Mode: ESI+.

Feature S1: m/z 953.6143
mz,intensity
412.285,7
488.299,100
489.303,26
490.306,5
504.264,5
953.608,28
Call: Ion formula C52H86N2NaO12+; adduct and structure open. It comes off at 4.2 min.

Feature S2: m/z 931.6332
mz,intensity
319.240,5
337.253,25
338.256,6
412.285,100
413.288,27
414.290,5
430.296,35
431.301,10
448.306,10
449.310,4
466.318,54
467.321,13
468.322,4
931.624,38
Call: Ion formula C52H87N2O12+; adduct and structure open. It comes off at 4.2 min.
Assigned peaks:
  931.624 = C52H87N2O12+ (precursor)
  466.318 = C26H44NO6+
  448.306 = C26H42NO5+
  430.296 = C26H40NO4+
  412.285 = C26H38NO3+
  337.253 = C24H33O+

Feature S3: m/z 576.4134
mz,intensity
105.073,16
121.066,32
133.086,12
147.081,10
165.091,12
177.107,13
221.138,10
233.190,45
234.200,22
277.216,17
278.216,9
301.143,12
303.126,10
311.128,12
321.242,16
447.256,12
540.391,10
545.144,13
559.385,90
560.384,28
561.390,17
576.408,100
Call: Ion formula C30H58NO9+; adduct and structure open. It comes off at 6.8 min.
Assigned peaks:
  576.408 = C30H58NO9+ (precursor)
  560.384 = C29H54NO9+
  559.385 = C30H55O9+
  540.391 = C30H54NO7+
  447.256 = C22H39O9+
  301.143 = C18H21O4+
  277.216 = C18H29O2+
  233.190 = C16H25O+
  221.138 = C10H21O5+
  165.091 = C10H13O2+
  147.081 = C10H11O+
  133.086 = C6H13O3+
  121.066 = C8H9O+

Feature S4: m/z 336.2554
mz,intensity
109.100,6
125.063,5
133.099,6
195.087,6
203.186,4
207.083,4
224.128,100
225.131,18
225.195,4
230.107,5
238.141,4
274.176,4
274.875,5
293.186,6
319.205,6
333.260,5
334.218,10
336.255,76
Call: Ion formula C20H34NO3+; adduct and structure open. It comes off at 9.2 min.
Assigned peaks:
  336.255 = C20H34NO3+ (precursor)
  224.128 = C12H18NO3+
  109.100 = C8H13+

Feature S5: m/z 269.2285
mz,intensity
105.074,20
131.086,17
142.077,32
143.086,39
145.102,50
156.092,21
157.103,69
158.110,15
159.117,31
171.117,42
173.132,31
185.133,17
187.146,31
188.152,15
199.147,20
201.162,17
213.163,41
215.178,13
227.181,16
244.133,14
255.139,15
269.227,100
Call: Ion formula C20H29+; adduct and structure open. It comes off at 9.4 min.
Assigned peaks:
  269.227 = C20H29+ (precursor)
  227.181 = C17H23+
  215.178 = C16H23+
  213.163 = C16H21+
  201.162 = C15H21+
  199.147 = C15H19+
  187.146 = C14H19+
  185.133 = C14H17+
  173.132 = C13H17+
  171.117 = C13H15+
  159.117 = C12H15+
  157.103 = C12H13+
  145.102 = C11H13+
  143.086 = C11H11+
  131.086 = C10H11+

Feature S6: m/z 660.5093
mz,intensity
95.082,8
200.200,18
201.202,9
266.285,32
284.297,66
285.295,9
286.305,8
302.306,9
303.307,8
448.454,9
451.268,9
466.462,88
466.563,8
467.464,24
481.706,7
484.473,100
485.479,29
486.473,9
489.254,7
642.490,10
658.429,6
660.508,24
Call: Likely formula C36H69NO9 ([M+H]+, ion C36H70NO9+). It comes off at 10.9 min.
Assigned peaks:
  660.508 = C36H70NO9+ (precursor)
  642.490 = C36H68NO8+
  484.473 = C30H62NO3+
  466.462 = C30H60NO2+
  448.454 = C30H58NO+
  303.307 = C22H39+
  302.306 = C18H40NO2+
  284.297 = C18H38NO+
  266.285 = C18H36N+
  200.200 = C12H26NO+
Ranked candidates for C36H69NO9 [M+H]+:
  0.20 CCCCCCCCCCCCCCCC(O)C(COC1OC(C(=O)O)C(O)C(O)C1O)NC(=O)CCCCCCCCCCC (in silico)
  0.80 something else

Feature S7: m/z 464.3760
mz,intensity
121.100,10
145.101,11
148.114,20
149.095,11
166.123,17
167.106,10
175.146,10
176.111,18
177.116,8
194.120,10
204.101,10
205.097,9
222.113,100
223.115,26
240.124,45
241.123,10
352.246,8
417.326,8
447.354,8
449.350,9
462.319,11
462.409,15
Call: Ion formula C28H50NO4+; adduct and structure open. Likely class: Fatty Acyls. It comes off at 11.5 min.
Assigned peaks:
  352.246 = C20H34NO4+
  241.123 = C16H17O2+
  240.124 = C12H18NO4+
  222.113 = C12H16NO3+
  204.101 = C12H14NO2+
  194.120 = C11H16NO2+
  167.106 = C10H15O2+
  166.123 = C10H16NO+
  149.095 = C10H13O+
  148.114 = C10H14N+
  145.101 = C11H13+
  121.100 = C9H13+

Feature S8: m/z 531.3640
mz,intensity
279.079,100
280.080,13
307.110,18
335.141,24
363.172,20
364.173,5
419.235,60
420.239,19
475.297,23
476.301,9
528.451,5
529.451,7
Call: Likely formula C32H51O4P ([M+H]+, ion C32H52O4P+). It comes off at 12.6 min.
Assigned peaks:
  475.297 = C28H44O4P+
  419.235 = C24H36O4P+
  363.172 = C20H28O4P+
  335.141 = C18H24O4P+
  307.110 = C16H20O4P+
Ranked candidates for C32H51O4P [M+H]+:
  0.09 CCOP(=O)(Oc1c(C(C)(C)C)cc(C)cc1C(C)(C)C)Oc1c(C(C)(C)C)cc(C)cc1C(C)(C)C (in silico)
  0.08 bis(2,4-ditert-butyl-6-methylphenyl) ethyl phosphate, CCOP(=O)(Oc1c(C)cc(C(C)(C)C)cc1C(C)(C)C)Oc1c(C)cc(C(C)(C)C)cc1C(C)(C)C
  0.83 something else

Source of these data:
Organism: Cyanobacteria
Acquired on: maXis
Preparation in this study: Crude extracts of field-collected cyanobacteria analysed by LC-MS/MS on a Bruker maXis instrument.
Material: field-collected marine cyanobacteria crude extract
Method: maXis LC-MS/MS
Dataset: Marine Cyanobacteria of Panamanian and Red Sea Origin
